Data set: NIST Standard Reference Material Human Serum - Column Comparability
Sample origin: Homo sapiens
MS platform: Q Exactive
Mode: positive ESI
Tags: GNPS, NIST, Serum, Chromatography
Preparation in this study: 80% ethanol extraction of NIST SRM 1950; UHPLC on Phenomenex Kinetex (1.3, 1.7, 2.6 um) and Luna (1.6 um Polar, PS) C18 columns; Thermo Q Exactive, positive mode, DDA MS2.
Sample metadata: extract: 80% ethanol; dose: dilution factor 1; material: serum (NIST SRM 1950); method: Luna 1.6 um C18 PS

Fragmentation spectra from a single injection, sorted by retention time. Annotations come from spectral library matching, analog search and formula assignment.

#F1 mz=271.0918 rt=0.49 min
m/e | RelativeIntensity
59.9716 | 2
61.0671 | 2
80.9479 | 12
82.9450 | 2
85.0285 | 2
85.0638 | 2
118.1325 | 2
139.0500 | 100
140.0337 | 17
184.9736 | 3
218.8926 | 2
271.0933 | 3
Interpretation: Likely formula C11H14N2O6 ([M+H]+, ion C11H15N2O6+).
Peaks:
- 271.0933 = C11H15N2O6+ precursor
- 140.0337 = C6H6NO3+
- 139.0500 = C6H7N2O2+
Possible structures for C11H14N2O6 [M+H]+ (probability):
- 1 Beta-ribofuranosylpyridin-4-one 3-carboxamide, NC(=O)c1cn(C2OC(CO)C(O)C2O)ccc1=O: 9%
- NC(=O)c1cccn(C2OC(CO)C(O)C2O)c1=O: 7%
- none of these: 84%

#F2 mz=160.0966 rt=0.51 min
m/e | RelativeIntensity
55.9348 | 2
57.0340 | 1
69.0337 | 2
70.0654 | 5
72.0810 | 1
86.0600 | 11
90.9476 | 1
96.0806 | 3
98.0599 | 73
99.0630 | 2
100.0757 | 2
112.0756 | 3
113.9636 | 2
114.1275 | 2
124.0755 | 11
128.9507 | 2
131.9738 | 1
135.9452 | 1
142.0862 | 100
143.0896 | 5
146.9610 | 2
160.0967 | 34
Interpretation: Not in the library, but it fragments like N-methyldeoxynojirimycin (CN1CC(O)C(O)C(O)C1CO) offset by -18.0106 = -H2O. That gives C7H14NO3+. The scaffold is a hypothesis.
Peaks:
- 160.0967 = C7H14NO3+ precursor
- 142.0862 = C7H12NO2+ (loss of H2O)
- 124.0755 = C7H10NO+ (loss of 2 H2O)
- 112.0756 = C6H10NO+ (loss of CH4O2)
- 100.0757 = C5H10NO+ (loss of C2H4O2)
- 98.0599 = C5H8NO+ (loss of C2H6O2)
- 96.0806 = C6H10N+ (loss of CH2O2 + H2O)
- 86.0600 = C4H8NO+ (loss of C3H6O2)
- 72.0810 = C4H10N+ (loss of C3H4O3)
- 70.0654 = C4H8N+ (loss of C3H6O3)
- 69.0337 = C4H5O+ (loss of C3H9NO2)
- 57.0340 = C3H5O+

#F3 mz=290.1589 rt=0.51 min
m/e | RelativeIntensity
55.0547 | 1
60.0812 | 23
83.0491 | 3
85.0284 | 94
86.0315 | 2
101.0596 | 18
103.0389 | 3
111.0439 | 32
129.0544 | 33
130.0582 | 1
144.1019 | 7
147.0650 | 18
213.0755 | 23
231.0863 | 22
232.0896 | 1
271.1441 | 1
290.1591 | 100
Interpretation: Lipid CAR 6:1;O2 (C13H23NO6, [M+H]+), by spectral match.
Peaks:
- 290.1591 = C13H24NO6+ precursor
- 231.0863 = C10H15O6+ (loss of C3H9N)
- 213.0755 = C10H13O5+ (loss of C3H11NO)
- 144.1019 = C7H14NO2+
- 129.0544 = C6H9O3+
- 111.0439 = C6H7O2+
- 103.0389 = C4H7O3+
- 101.0596 = C5H9O2+
- 85.0284 = C4H5O2+
- 83.0491 = C5H7O+
- 60.0812 = C3H10N+
- 55.0547 = C4H7+

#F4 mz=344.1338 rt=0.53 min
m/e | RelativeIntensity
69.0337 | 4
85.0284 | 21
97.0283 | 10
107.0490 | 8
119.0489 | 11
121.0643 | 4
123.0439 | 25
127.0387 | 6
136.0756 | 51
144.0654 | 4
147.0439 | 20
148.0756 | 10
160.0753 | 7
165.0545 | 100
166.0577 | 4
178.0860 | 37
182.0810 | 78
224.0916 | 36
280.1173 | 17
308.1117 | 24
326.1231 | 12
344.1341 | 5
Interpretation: Composition C15H22NO8+; not identified further.
Peaks:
- 344.1341 = C15H22NO8+ precursor
- 326.1231 = C15H20NO7+ (loss of H2O)
- 308.1117 = C15H18NO6+ (loss of 2 H2O)
- 280.1173 = C14H18NO5+ (loss of CH2O2 + H2O)
- 224.0916 = C11H14NO4+
- 182.0810 = C9H12NO3+
- 178.0860 = C10H12NO2+
- 165.0545 = C9H9O3+
- 160.0753 = C10H10NO+
- 148.0756 = C9H10NO+
- 147.0439 = C9H7O2+
- 144.0654 = C6H10NO3+
- 136.0756 = C8H10NO+
- 127.0387 = C6H7O3+
- 123.0439 = C7H7O2+
- 121.0643 = C8H9O+
- 119.0489 = C8H7O+
- 107.0490 = C7H7O+
- 97.0283 = C5H5O2+
- 85.0284 = C4H5O2+
- 69.0337 = C4H5O+

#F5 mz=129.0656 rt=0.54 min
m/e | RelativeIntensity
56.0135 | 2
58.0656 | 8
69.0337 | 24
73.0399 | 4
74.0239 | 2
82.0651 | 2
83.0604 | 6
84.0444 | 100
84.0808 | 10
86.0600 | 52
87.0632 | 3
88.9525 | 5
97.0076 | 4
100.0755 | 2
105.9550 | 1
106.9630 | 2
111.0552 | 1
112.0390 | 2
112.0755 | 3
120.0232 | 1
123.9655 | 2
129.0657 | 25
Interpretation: Level 3: C5H8N2O2 | [M+H]+ | 5,6-dihydro thymine or isomer | CC1CNC(=O)NC1=O.
Peaks:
- 129.0657 = C5H9N2O2+ precursor
- 112.0390 = C5H6NO2+ (loss of NH3)
- 86.0600 = C4H8NO+ (loss of HNCO)
- 84.0444 = C4H6NO+ (loss of CH3NO)
- 73.0399 = C2H5N2O+ (loss of C3H4O)
- 69.0337 = C4H5O+ (loss of CH4N2O)
- 58.0656 = C3H8N+ (loss of C2HNO2)
- 56.0135 = C2H2NO+ (loss of C3H7NO)

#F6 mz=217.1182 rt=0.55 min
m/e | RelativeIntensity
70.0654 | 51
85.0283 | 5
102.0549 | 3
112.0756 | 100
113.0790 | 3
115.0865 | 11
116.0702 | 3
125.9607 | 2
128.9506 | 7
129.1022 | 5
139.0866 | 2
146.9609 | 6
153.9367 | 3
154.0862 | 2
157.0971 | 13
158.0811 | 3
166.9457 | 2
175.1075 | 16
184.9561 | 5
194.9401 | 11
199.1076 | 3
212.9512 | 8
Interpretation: Neutral formula C9H16N2O4 ([M+H]+); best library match 2,5-Bis(acetylamino)pentanoic acid, SMILES CC(=O)NCCCC(NC(C)=O)C(=O)O.
Peaks:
- 199.1076 = C9H15N2O3+ (loss of H2O)
- 175.1075 = C7H15N2O3+ (loss of C2H2O)
- 158.0811 = C7H12NO3+ (loss of C2H5NO)
- 157.0971 = C7H13N2O2+ (loss of C2H4O2)
- 139.0866 = C7H11N2O+ (loss of C2H6O3)
- 129.1022 = C6H13N2O+ (loss of C3H4O3)
- 116.0702 = C5H10NO2+
- 115.0865 = C5H11N2O+
- 112.0756 = C6H10NO+
- 102.0549 = C4H8NO2+
- 85.0283 = C4H5O2+
- 70.0654 = C4H8N+

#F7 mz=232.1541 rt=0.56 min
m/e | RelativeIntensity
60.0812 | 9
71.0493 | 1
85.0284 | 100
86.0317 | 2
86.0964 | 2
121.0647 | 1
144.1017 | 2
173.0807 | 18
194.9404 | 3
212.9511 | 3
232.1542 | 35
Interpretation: C11H22NO4, seen as [M]+: CAR 4:0.
Peaks:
- 232.1542 = C11H22NO4+ precursor
- 173.0807 = C8H13O4+ (loss of C3H9N)
- 144.1017 = C7H14NO2+ (loss of C4H8O2)
- 85.0284 = C4H5O2+
- 71.0493 = C4H7O+
- 60.0812 = C3H10N+

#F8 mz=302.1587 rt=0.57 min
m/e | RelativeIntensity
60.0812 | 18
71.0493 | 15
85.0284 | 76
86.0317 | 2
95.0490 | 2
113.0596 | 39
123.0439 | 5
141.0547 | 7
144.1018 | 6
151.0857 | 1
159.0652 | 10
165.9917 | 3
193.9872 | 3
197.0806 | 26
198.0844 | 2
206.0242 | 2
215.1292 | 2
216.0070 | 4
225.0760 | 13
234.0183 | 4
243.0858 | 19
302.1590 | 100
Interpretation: Fragments are those of a acylcarnitine. Mass fits CAR 7:2;O2, C14H23NO6, as [M+H]+.
Peaks:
- 302.1590 = C14H24NO6+ precursor
- 243.0858 = C11H15O6+ (loss of C3H9N)
- 225.0760 = C11H13O5+ (loss of C3H11NO)
- 197.0806 = C10H13O4+
- 159.0652 = C7H11O4+
- 144.1018 = C7H14NO2+
- 141.0547 = C7H9O3+
- 123.0439 = C7H7O2+
- 113.0596 = C6H9O2+
- 85.0284 = C4H5O2+
- 71.0493 = C4H7O+
- 60.0812 = C3H10N+

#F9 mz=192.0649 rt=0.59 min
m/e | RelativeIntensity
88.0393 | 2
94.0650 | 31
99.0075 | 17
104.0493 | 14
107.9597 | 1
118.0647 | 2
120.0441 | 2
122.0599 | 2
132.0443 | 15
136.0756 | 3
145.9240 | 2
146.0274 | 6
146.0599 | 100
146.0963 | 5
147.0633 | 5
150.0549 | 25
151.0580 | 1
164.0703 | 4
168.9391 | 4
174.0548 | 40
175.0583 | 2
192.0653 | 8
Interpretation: Composition C10H10NO3+; not identified further.
Peaks:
- 192.0653 = C10H10NO3+ precursor
- 174.0548 = C10H8NO2+ (loss of H2O)
- 150.0549 = C8H8NO2+ (loss of C2H2O)
- 146.0599 = C9H8NO+ (loss of CH2O2)
- 132.0443 = C8H6NO+ (loss of C2H4O2)
- 104.0493 = C7H6N+ (loss of C3H4O3)
- 99.0075 = C4H3O3+ (loss of C6H7N)
- 94.0650 = C6H8N+ (loss of C4H2O3)

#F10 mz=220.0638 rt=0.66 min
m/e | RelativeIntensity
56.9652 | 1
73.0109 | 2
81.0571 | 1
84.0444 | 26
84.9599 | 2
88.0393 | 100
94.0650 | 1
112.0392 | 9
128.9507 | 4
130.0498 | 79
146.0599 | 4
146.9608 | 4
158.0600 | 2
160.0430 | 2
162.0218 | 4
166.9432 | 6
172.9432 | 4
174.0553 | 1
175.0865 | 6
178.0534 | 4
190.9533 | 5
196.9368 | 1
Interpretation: Likely formula C8H13NO4S ([M+H]+, ion C8H14NO4S+).
Peaks:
- 130.0498 = C5H8NO3+ (loss of C3H6OS)
- 112.0392 = C5H6NO2+
- 88.0393 = C3H6NO2+
- 84.0444 = C4H6NO+
Possible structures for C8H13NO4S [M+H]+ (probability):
- N-acetylalliin, C=CCS(=O)CC(NC(C)=O)C(=O)O: 12%
- none of these: 88%

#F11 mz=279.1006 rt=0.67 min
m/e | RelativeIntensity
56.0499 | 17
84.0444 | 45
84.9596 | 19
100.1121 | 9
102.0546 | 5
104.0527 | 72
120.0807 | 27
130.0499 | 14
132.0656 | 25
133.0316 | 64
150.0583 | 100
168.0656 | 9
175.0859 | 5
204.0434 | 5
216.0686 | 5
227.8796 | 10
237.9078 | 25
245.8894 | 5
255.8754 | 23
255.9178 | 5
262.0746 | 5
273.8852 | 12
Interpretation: Tentative: gamma-Glutamylmethionine (C10H18N2O5S, [M+H]+), C(CC(=O)NC(CCSC)C(=O)O)C(N)C(=O)O, or a close isomer.
Peaks:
- 262.0746 = C10H16NO5S+ (loss of NH3)
- 216.0686 = C9H14NO3S+ (loss of CH5NO2)
- 168.0656 = C8H10NO3+
- 150.0583 = C5H12NO2S+
- 133.0316 = C5H9O2S+
- 130.0499 = C5H8NO3+
- 104.0527 = C4H10NS+
- 102.0546 = C4H8NO2+
- 84.0444 = C4H6NO+
- 56.0499 = C3H6N+

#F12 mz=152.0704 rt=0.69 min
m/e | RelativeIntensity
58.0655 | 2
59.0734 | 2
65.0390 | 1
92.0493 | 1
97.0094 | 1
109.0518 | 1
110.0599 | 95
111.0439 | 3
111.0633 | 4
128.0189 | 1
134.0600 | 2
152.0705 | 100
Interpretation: Composition C8H10NO2+; not identified further.
Peaks:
- 152.0705 = C8H10NO2+ precursor
- 110.0599 = C6H8NO+ (loss of C2H2O)

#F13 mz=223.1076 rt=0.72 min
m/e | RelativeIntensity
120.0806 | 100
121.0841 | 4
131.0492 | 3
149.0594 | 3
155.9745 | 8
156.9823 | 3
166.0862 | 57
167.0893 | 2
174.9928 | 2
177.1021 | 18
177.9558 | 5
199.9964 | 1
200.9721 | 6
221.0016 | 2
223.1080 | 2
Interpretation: Neutral formula C11H14N2O3 ([M+H]+); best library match Glycyl-L-phenylalanine, SMILES C(Cc1ccccc1)(NC(=O)CN)C(=O)O. Isomers are not excluded.
Peaks:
- 223.1080 = C11H15N2O3+ precursor
- 177.1021 = C10H13N2O+ (loss of CH2O2)
- 166.0862 = C9H12NO2+ (loss of C2H3NO)
- 149.0594 = C9H9O2+ (loss of C2H6N2O)
- 131.0492 = C9H7O+ (loss of C2H8N2O2)
- 120.0806 = C8H10N+ phenylalanine immonium

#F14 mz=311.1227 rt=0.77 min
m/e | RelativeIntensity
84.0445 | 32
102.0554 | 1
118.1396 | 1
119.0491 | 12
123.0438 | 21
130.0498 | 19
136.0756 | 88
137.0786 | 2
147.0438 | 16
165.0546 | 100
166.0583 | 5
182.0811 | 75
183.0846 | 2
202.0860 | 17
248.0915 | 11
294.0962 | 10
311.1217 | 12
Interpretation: Glutamyltyrosine, C14H18N2O6, [M+H]+, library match (level 2). SMILES NC(CCC(=O)NC(Cc1ccc(O)cc1)C(=O)O)C(=O)O Stereochemistry is not determined.
Peaks:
- 311.1217 = C14H19N2O6+ precursor
- 294.0962 = C14H16NO6+ (loss of NH3)
- 248.0915 = C13H14NO4+ (loss of CH5NO2)
- 202.0860 = C12H12NO2+
- 182.0811 = C9H12NO3+
- 165.0546 = C9H9O3+
- 147.0438 = C9H7O2+
- 136.0756 = C8H10NO+ tyrosine immonium
- 130.0498 = C5H8NO3+
- 123.0438 = C7H7O2+
- 119.0491 = C8H7O+
- 102.0554 = C4H8NO2+
- 84.0445 = C4H6NO+

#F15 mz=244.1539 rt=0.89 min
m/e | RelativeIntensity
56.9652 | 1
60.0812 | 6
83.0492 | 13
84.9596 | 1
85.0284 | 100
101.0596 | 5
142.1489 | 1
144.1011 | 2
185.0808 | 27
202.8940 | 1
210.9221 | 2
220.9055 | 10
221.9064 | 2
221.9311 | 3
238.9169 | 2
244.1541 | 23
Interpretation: CAR 5:1, C12H22NO4, [M]+ (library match).
Peaks:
- 244.1541 = C12H22NO4+ precursor
- 185.0808 = C9H13O4+ (loss of C3H9N)
- 144.1011 = C7H14NO2+
- 101.0596 = C5H9O2+
- 85.0284 = C4H5O2+
- 83.0492 = C5H7O+
- 60.0812 = C3H10N+

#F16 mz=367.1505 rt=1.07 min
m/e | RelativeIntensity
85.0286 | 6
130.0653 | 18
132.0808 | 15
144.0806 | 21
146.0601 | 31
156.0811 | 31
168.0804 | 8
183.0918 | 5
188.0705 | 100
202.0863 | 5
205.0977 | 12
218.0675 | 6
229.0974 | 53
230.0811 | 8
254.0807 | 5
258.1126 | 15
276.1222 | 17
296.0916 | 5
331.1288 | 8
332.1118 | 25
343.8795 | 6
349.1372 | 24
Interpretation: Level 3: C17H22N2O7 | [M+H]+ | 1-beta-D-Glucopyranosyl-L-tryptophan or isomer | NC(Cc1cn(C2OC(CO)C(O)C(O)C2O)c2ccccc12)C(=O)O.
Peaks:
- 332.1118 = C17H18NO6+ (loss of H2O + NH3)
- 276.1222 = C15H18NO4+ (loss of C2H5NO3)
- 258.1126 = C15H16NO3+
- 230.0811 = C13H12NO3+
- 229.0974 = C13H13N2O2+
- 202.0863 = C12H12NO2+
- 188.0705 = C11H10NO2+
- 183.0918 = C12H11N2+
- 168.0804 = C12H10N+
- 156.0811 = C11H10N+
- 146.0601 = C9H8NO+
- 144.0806 = C10H10N+
- 132.0808 = C9H10N+
- 130.0653 = C9H8N+
- 85.0286 = C4H5O2+

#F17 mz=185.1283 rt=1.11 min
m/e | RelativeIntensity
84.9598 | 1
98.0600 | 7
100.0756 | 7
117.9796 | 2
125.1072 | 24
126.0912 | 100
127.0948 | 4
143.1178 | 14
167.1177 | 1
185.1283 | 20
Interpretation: Composition C9H17N2O2+; not identified further.
Peaks:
- 185.1283 = C9H17N2O2+ precursor
- 143.1178 = C7H15N2O+ (loss of C2H2O)
- 126.0912 = C7H12NO+ (loss of C2H5NO)
- 125.1072 = C7H13N2+ (loss of C2H4O2)
- 100.0756 = C5H10NO+ (loss of C4H7NO)
- 98.0600 = C5H8NO+ (loss of C4H9NO)

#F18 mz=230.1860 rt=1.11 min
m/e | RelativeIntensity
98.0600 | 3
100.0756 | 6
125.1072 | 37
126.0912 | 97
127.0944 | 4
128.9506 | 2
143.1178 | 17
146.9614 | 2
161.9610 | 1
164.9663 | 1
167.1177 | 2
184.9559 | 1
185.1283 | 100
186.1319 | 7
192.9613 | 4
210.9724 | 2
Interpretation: Composition C11H24N3O2+; not identified further.
Peaks:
- 185.1283 = C9H17N2O2+ (loss of C2H7N)
- 143.1178 = C7H15N2O+ (loss of C4H9NO)
- 126.0912 = C7H12NO+
- 125.1072 = C7H13N2+
- 100.0756 = C5H10NO+

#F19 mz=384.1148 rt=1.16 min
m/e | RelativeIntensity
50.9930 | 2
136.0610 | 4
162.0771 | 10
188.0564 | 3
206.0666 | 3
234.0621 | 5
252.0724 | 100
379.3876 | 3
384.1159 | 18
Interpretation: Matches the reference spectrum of S-N6-succinyladenosine. Formula C14H17N5O8, ion [M+H]+, structure O=C(O)CC(Nc1ncnc2c1ncn2C1OC(CO)C(O)C1O)C(=O)O.
Peaks:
- 384.1159 = C14H18N5O8+ precursor
- 252.0724 = C9H10N5O4+
- 234.0621 = C9H8N5O3+
- 188.0564 = C8H6N5O+
- 162.0771 = C7H8N5+

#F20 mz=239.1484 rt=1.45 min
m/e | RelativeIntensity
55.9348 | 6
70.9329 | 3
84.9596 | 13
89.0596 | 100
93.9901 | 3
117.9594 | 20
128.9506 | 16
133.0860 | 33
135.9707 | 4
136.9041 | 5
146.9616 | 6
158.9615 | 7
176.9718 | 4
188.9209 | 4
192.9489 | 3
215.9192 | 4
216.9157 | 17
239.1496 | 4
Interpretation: Composition C10H23O6+; not identified further. Possibly formed in the source.
Peaks:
- 239.1496 = C10H23O6+ precursor
- 133.0860 = C6H13O3+
- 89.0596 = C4H9O2+

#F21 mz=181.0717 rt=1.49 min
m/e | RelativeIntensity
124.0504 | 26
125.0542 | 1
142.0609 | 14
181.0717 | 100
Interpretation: Likely formula C7H8N4O2 ([M+H]+, ion C7H9N4O2+).
Peaks:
- 181.0717 = C7H9N4O2+ precursor
- 142.0609 = C5H8N3O2+ (loss of C2HN)
- 124.0504 = C5H6N3O+ (loss of C2H3NO)
Possible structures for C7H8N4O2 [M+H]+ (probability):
- Theophylline, Cn1c(=O)c2[nH]cnc2n(C)c1=O: 44%
- Paraxanthine, Cn1c(O)nc2ncn(C)c2c1=O: 13%
- Cn1c2ncnc-2c(O)n(C)c1=O: 8%
- none of these: 35%

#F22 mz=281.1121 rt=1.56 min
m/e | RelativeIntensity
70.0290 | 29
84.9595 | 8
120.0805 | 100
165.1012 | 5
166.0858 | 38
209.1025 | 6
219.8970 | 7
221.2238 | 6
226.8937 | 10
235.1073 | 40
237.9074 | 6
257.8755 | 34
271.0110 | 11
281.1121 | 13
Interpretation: Likely formula C13H16N2O5 ([M+H]+, ion C13H17N2O5+).
Peaks:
- 281.1121 = C13H17N2O5+ precursor
- 235.1073 = C12H15N2O3+ (loss of CH2O2)
- 166.0858 = C9H12NO2+
- 165.1012 = C9H13N2O+
- 120.0805 = C8H10N+
- 70.0290 = C3H4NO+
Possible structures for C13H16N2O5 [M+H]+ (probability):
- beta-aspartyl-phenylalanine, NC(CC(=O)NC(Cc1ccccc1)C(=O)O)C(=O)O: 58%
- Asp-Phe, NC(CC(=O)O)C(=O)NC(Cc1ccccc1)C(=O)O: 5%
- none of these: 37%

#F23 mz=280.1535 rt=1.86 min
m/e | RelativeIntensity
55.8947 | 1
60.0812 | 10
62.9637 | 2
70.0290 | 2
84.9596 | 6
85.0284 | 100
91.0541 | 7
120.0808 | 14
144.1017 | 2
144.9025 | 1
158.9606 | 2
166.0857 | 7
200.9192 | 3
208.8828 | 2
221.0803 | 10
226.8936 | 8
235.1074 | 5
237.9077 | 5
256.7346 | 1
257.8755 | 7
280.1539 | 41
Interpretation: Composition C15H22NO4+; not identified further.
Peaks:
- 280.1539 = C15H22NO4+ precursor
- 221.0803 = C12H13O4+ (loss of C3H9N)
- 166.0857 = C9H12NO2+
- 120.0808 = C8H10N+
- 91.0541 = C7H7+
- 85.0284 = C4H5O2+
- 60.0812 = C3H10N+

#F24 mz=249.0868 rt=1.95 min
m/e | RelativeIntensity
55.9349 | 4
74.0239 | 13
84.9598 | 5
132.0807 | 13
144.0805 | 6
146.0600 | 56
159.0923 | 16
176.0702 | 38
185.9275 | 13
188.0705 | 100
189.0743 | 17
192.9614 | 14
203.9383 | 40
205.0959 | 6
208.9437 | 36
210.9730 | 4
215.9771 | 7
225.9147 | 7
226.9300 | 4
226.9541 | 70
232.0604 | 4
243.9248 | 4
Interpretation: Likely formula C12H12N2O4 ([M+H]+, ion C12H13N2O4+).
Peaks:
- 232.0604 = C12H10NO4+ (loss of NH3)
- 188.0705 = C11H10NO2+ (loss of CH3NO2)
- 176.0702 = C10H10NO2+ (loss of C2H3NO2)
- 159.0923 = C10H11N2+ (loss of C2H2O4)
- 146.0600 = C9H8NO+
- 144.0805 = C10H10N+
- 132.0807 = C9H10N+
- 74.0239 = C2H4NO2+
Possible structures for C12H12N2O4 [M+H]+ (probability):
- 2-(carboxyamino)-3-(1H-indol-3-yl)propanoic acid, O=C(O)NC(Cc1c[nH]c2ccccc12)C(=O)O: 38%
- 3-(2-amino-2-carboxyethyl)indole-1-carboxylic acid, NC(Cc1cn(C(=O)O)c2ccccc12)C(=O)O: 35%
- none of these: 27%

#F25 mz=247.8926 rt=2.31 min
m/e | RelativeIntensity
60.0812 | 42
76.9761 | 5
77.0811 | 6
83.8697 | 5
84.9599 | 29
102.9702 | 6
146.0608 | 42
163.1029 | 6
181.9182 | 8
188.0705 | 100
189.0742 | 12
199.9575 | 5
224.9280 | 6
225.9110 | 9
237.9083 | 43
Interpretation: No annotation.
